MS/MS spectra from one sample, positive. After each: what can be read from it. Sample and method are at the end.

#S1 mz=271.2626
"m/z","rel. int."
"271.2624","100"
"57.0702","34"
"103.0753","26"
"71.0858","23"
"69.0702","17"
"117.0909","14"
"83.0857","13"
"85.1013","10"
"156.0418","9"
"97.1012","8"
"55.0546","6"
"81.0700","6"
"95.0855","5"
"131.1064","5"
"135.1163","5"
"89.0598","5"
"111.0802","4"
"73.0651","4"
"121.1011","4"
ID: Likely formula C17H34O2 ([M+H]+, ion C17H35O2+). Class: Fatty Acyls. Confidence 0.97. CE 28.
Ranked candidates for C17H34O2 [M+H]+: Methyl hexadecanoate, CCCCCCCCCCCCCCCC(=O)OC: 37%; none of these: 63%
Peak assignments: m/z 55.0546 C4H7+; m/z 57.0702 C4H9+; m/z 69.0702 C5H9+; m/z 71.0858 C5H11+; m/z 73.0651 C4H9O+; m/z 81.0700 C6H9+; m/z 83.0857 C6H11+; m/z 85.1013 C6H13+; m/z 95.0855 C7H11+; m/z 97.1012 C7H13+; m/z 103.0753 C5H11O2+; m/z 111.0802 C7H11O+; m/z 117.0909 C6H13O2+; m/z 121.1011 C9H13+; m/z 131.1064 C7H15O2+; m/z 135.1163 C10H15+; m/z 271.2624 precursor

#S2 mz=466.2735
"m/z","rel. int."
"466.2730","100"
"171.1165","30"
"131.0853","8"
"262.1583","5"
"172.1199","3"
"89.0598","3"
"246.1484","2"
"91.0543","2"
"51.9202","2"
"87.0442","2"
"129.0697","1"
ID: The ion is C32H36NO2+. Confidence 0.97. CE 28.
Ranked candidates for C32H37NO3 [M+H-H2O]+: CC(C)(C(=O)O)c1ccc(C(O)CCCN2CCC(=C(c3ccccc3)c3ccccc3)CC2)cc1: 13%; CC(C)(C(=O)O)c1ccc(C=CCCN2CCC(C(O)(c3ccccc3)c3ccccc3)CC2)cc1 (in silico): 4%; none of these: 83%
Peak assignments: m/z 87.0442 C4H7O2+; m/z 91.0543 C7H7+; m/z 129.0697 C10H9+; m/z 131.0853 C10H11+; m/z 171.1165 C13H15+; m/z 246.1484 C15H20NO2+; m/z 262.1583 C19H20N+; m/z 466.2730 precursor

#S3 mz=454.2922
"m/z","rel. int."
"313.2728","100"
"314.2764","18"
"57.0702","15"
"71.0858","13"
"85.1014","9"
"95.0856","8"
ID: [M+H]+ of LPE 16:0, C21H44NO7P (rule-based lipid annotation). The spectrum gives chain length, not branching or attachment site. CE 28.
Peak assignments: m/z 57.0702 C4H9+; m/z 71.0858 C5H11+; m/z 85.1014 C6H13+; m/z 95.0856 C7H11+; m/z 313.2728 C19H37O3+

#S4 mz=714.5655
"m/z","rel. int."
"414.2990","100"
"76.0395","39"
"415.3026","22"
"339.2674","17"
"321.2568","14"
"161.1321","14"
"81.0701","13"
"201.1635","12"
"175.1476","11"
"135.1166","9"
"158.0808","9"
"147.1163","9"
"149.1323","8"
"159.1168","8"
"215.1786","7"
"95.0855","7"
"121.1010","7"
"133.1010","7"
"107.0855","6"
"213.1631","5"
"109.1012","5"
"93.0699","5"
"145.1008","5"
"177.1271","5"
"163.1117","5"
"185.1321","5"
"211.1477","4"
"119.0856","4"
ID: The ion is C44H76NO6+. Class: Steroids and steroid derivatives. Confidence 0.98. CE 28.
Peak assignments: m/z 76.0395 C2H6NO2+; m/z 81.0701 C6H9+; m/z 93.0699 C7H9+; m/z 95.0855 C7H11+; m/z 107.0855 C8H11+; m/z 109.1012 C8H13+; m/z 119.0856 C9H11+; m/z 121.1010 C9H13+; m/z 133.1010 C10H13+; m/z 135.1166 C10H15+; m/z 145.1008 C11H13+; m/z 147.1163 C11H15+; m/z 149.1323 C11H17+; m/z 158.0808 C7H12NO3+; m/z 159.1168 C12H15+; m/z 161.1321 C12H17+; m/z 163.1117 C11H15O+; m/z 175.1476 C13H19+; m/z 177.1271 C12H17O+; m/z 185.1321 C14H17+; m/z 201.1635 C15H21+; m/z 211.1477 C16H19+; m/z 213.1631 C16H21+; m/z 215.1786 C16H23+; m/z 321.2568 C24H33+; m/z 339.2674 C24H35O+; m/z 414.2990 C26H40NO3+

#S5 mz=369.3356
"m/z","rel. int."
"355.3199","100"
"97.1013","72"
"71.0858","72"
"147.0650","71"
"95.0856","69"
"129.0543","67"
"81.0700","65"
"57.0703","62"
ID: The ion is C23H45O3+. Confidence 0.95. CE 28.
Peak assignments: m/z 57.0703 C4H9+; m/z 71.0858 C5H11+; m/z 81.0700 C6H9+; m/z 95.0856 C7H11+; m/z 97.1013 C7H13+; m/z 129.0543 C6H9O3+; m/z 355.3199 C22H43O3+ (loss of CH2)

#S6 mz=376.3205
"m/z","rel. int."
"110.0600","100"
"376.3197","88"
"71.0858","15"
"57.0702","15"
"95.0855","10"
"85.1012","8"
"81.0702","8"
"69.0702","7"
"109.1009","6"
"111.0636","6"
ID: Likely formula C24H41NO2 ([M+H]+, ion C24H42NO2+). Confidence 0.93. CE 28.
Ranked candidates for C24H41NO2 [M+H]+: N-(4-Hydroxyphenyl)stearamide, CCCCCCCCCCCCCCCCCC(=O)Nc1ccc(O)cc1: 16%; N-(2-hydroxyphenyl)octadecanamide, CCCCCCCCCCCCCCCCCC(=O)Nc1ccccc1O: 9%; none of these: 75%
Peak assignments: m/z 57.0702 C4H9+; m/z 69.0702 C5H9+; m/z 71.0858 C5H11+; m/z 81.0702 C6H9+; m/z 85.1012 C6H13+; m/z 95.0855 C7H11+; m/z 109.1009 C8H13+; m/z 110.0600 C6H8NO+; m/z 376.3197 precursor

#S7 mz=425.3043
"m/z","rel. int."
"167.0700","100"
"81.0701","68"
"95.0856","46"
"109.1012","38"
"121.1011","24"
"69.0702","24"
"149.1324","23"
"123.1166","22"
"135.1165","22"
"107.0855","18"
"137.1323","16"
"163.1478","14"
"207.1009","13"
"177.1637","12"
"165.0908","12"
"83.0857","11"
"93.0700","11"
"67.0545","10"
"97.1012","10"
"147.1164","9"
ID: The ion is C28H41O3+. Class: Prenol lipids. Confidence 1.00. CE 28.
Peak assignments: m/z 67.0545 C5H7+; m/z 69.0702 C5H9+; m/z 81.0701 C6H9+; m/z 83.0857 C6H11+; m/z 93.0700 C7H9+; m/z 95.0856 C7H11+; m/z 97.1012 C7H13+; m/z 107.0855 C8H11+; m/z 109.1012 C8H13+; m/z 121.1011 C9H13+; m/z 123.1166 C9H15+; m/z 135.1165 C10H15+; m/z 137.1323 C10H17+; m/z 147.1164 C11H15+; m/z 149.1324 C11H17+; m/z 163.1478 C12H19+; m/z 165.0908 C10H13O2+; m/z 167.0700 C9H11O3+; m/z 177.1637 C13H21+; m/z 207.1009 C12H15O3+

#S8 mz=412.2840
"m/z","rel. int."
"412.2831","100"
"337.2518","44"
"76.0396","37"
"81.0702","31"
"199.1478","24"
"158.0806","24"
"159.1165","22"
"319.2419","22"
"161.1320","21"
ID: The ion is C26H38NO3+. Class: Steroids and steroid derivatives. Confidence 0.99. CE 28.
Peak assignments: m/z 76.0396 C2H6NO2+; m/z 81.0702 C6H9+; m/z 158.0806 C7H12NO3+; m/z 159.1165 C12H15+; m/z 161.1320 C12H17+; m/z 199.1478 C15H19+; m/z 319.2419 C24H31+ (loss of C2H7NO3); m/z 337.2518 C24H33O+ (loss of C2H5NO2); m/z 412.2831 precursor

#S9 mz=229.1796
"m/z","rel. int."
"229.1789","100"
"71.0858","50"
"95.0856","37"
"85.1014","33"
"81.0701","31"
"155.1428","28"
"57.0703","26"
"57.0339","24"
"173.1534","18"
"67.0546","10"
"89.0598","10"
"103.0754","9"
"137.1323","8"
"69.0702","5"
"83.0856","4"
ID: Lipid MG 10:0 (C13H26O4, [M+H-H2O]+); chains and positions are not fixed. Confidence 0.94. CE 28.
Peak assignments: m/z 57.0339 C3H5O+; m/z 57.0703 C4H9+; m/z 67.0546 C5H7+; m/z 69.0702 C5H9+; m/z 71.0858 C5H11+; m/z 81.0701 C6H9+; m/z 83.0856 C6H11+; m/z 85.1014 C6H13+; m/z 95.0856 C7H11+; m/z 103.0754 C5H11O2+; m/z 137.1323 C10H17+ (loss of C3H8O3); m/z 155.1428 C10H19O+ (loss of C3H6O2); m/z 173.1534 C10H21O2+ (loss of C3H4O); m/z 229.1789 precursor

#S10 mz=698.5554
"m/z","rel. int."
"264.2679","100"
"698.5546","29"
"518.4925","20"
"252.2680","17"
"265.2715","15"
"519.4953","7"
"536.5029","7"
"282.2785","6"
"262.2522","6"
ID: [M+H]+ of HexCer 18:1;O2/16:1, C40H75NO8 (rule-based lipid annotation). CE 28.
Peak assignments: m/z 252.2680 C17H34N+; m/z 262.2522 C18H32N+; m/z 264.2679 C18H34N+; m/z 282.2785 C18H36NO+; m/z 518.4925 C34H64NO2+; m/z 536.5029 C34H66NO3+; m/z 698.5546 precursor

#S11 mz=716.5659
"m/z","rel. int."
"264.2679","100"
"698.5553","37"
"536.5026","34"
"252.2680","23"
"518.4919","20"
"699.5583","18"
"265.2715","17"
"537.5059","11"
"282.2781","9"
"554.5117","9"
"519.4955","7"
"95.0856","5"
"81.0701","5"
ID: Likely formula C40H77NO9 ([M+H]+, ion C40H78NO9+). Class: Sphingolipids. Confidence 0.97. CE 28.
Peak assignments: m/z 81.0701 C6H9+; m/z 95.0856 C7H11+; m/z 252.2680 C17H34N+; m/z 264.2679 C18H34N+; m/z 282.2781 C18H36NO+; m/z 518.4919 C34H64NO2+; m/z 536.5026 C34H66NO3+; m/z 698.5553 C40H76NO8+ (loss of H2O)

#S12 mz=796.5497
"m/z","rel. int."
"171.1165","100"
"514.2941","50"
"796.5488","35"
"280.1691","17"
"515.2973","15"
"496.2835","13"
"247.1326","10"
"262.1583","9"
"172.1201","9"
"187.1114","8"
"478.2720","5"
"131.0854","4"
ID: No confident match or formula. CE 28.

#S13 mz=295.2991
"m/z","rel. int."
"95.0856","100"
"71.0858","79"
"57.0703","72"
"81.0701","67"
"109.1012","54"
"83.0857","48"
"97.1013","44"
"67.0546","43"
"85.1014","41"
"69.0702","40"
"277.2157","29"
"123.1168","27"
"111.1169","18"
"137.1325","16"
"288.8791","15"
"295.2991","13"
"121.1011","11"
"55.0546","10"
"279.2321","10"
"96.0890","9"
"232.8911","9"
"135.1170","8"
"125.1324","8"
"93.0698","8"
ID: The ion is C20H39O+. Confidence 0.99. CE 28.
Peak assignments: m/z 55.0546 C4H7+; m/z 57.0703 C4H9+; m/z 67.0546 C5H7+; m/z 69.0702 C5H9+; m/z 71.0858 C5H11+; m/z 81.0701 C6H9+; m/z 83.0857 C6H11+; m/z 85.1014 C6H13+; m/z 93.0698 C7H9+; m/z 95.0856 C7H11+; m/z 97.1013 C7H13+; m/z 109.1012 C8H13+; m/z 111.1169 C8H15+; m/z 121.1011 C9H13+; m/z 123.1168 C9H15+; m/z 125.1324 C9H17+; m/z 135.1170 C10H15+; m/z 137.1325 C10H17+; m/z 295.2991 precursor

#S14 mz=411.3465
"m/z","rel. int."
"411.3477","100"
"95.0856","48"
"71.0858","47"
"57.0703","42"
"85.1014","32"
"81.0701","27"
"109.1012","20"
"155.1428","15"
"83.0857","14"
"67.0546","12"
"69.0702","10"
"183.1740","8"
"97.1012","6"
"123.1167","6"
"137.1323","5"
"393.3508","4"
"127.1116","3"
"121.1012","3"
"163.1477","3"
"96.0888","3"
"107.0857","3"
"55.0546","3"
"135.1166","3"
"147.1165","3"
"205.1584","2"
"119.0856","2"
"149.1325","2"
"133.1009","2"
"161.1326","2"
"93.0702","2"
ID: The ion is C25H47O4+. Class: Glycerolipids. Confidence 1.00. CE 28.
Peak assignments: m/z 55.0546 C4H7+; m/z 57.0703 C4H9+; m/z 67.0546 C5H7+; m/z 69.0702 C5H9+; m/z 71.0858 C5H11+; m/z 81.0701 C6H9+; m/z 83.0857 C6H11+; m/z 85.1014 C6H13+; m/z 93.0702 C7H9+; m/z 95.0856 C7H11+; m/z 97.1012 C7H13+; m/z 107.0857 C8H11+; m/z 109.1012 C8H13+; m/z 119.0856 C9H11+; m/z 121.1012 C9H13+; m/z 123.1167 C9H15+; m/z 127.1116 C8H15O+; m/z 133.1009 C10H13+; m/z 135.1166 C10H15+; m/z 137.1323 C10H17+; m/z 147.1165 C11H15+; m/z 149.1325 C11H17+; m/z 155.1428 C10H19O+; m/z 161.1326 C12H17+; m/z 163.1477 C12H19+; m/z 183.1740 C12H23O+; m/z 205.1584 C14H21O+; m/z 411.3477 precursor

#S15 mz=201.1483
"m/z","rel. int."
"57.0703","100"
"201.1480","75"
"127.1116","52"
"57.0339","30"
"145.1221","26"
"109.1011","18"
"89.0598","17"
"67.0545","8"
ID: The ion is C11H21O3+. Confidence 1.00. CE 28.
Peak assignments: m/z 57.0339 C3H5O+; m/z 57.0703 C4H9+; m/z 67.0545 C5H7+; m/z 109.1011 C8H13+ (loss of C3H8O3); m/z 127.1116 C8H15O+ (loss of C3H6O2); m/z 145.1221 C8H17O2+ (loss of C3H4O); m/z 201.1480 precursor

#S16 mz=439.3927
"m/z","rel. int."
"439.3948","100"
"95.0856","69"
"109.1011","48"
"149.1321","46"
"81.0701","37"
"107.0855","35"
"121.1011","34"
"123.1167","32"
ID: The ion is C31H51O+. Confidence 0.94. CE 28.
Peak assignments: m/z 81.0701 C6H9+; m/z 95.0856 C7H11+; m/z 107.0855 C8H11+; m/z 109.1011 C8H13+; m/z 121.1011 C9H13+; m/z 123.1167 C9H15+; m/z 149.1321 C11H17+; m/z 439.3948 precursor

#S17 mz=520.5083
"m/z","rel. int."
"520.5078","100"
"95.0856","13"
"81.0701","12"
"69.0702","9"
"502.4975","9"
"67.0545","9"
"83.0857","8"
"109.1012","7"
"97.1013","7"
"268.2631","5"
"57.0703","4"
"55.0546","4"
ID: The ion is C34H66NO2+. Confidence 1.00. CE 28.
Peak assignments: m/z 55.0546 C4H7+; m/z 57.0703 C4H9+; m/z 67.0545 C5H7+; m/z 69.0702 C5H9+; m/z 81.0701 C6H9+; m/z 83.0857 C6H11+; m/z 95.0856 C7H11+; m/z 97.1013 C7H13+; m/z 109.1012 C8H13+; m/z 268.2631 C17H34NO+; m/z 502.4975 C34H64NO+ (loss of H2O); m/z 520.5078 precursor

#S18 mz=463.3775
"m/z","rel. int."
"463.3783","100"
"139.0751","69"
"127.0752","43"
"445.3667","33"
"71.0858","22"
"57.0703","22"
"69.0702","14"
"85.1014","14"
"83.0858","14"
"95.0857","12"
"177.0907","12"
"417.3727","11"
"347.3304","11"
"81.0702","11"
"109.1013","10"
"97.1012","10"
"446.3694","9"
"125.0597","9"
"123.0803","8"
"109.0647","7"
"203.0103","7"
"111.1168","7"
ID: The ion is C29H51O4+. Confidence 0.98. CE 28.
Peak assignments: m/z 57.0703 C4H9+; m/z 69.0702 C5H9+; m/z 71.0858 C5H11+; m/z 81.0702 C6H9+; m/z 83.0858 C6H11+; m/z 85.1014 C6H13+; m/z 95.0857 C7H11+; m/z 97.1012 C7H13+; m/z 109.0647 C7H9O+; m/z 109.1013 C8H13+; m/z 111.1168 C8H15+; m/z 123.0803 C8H11O+; m/z 125.0597 C7H9O2+; m/z 127.0752 C7H11O2+; m/z 139.0751 C8H11O2+; m/z 177.0907 C11H13O2+; m/z 347.3304 C24H43O+; m/z 417.3727 C28H49O2+ (loss of CH2O2); m/z 445.3667 C29H49O3+ (loss of H2O); m/z 463.3783 precursor
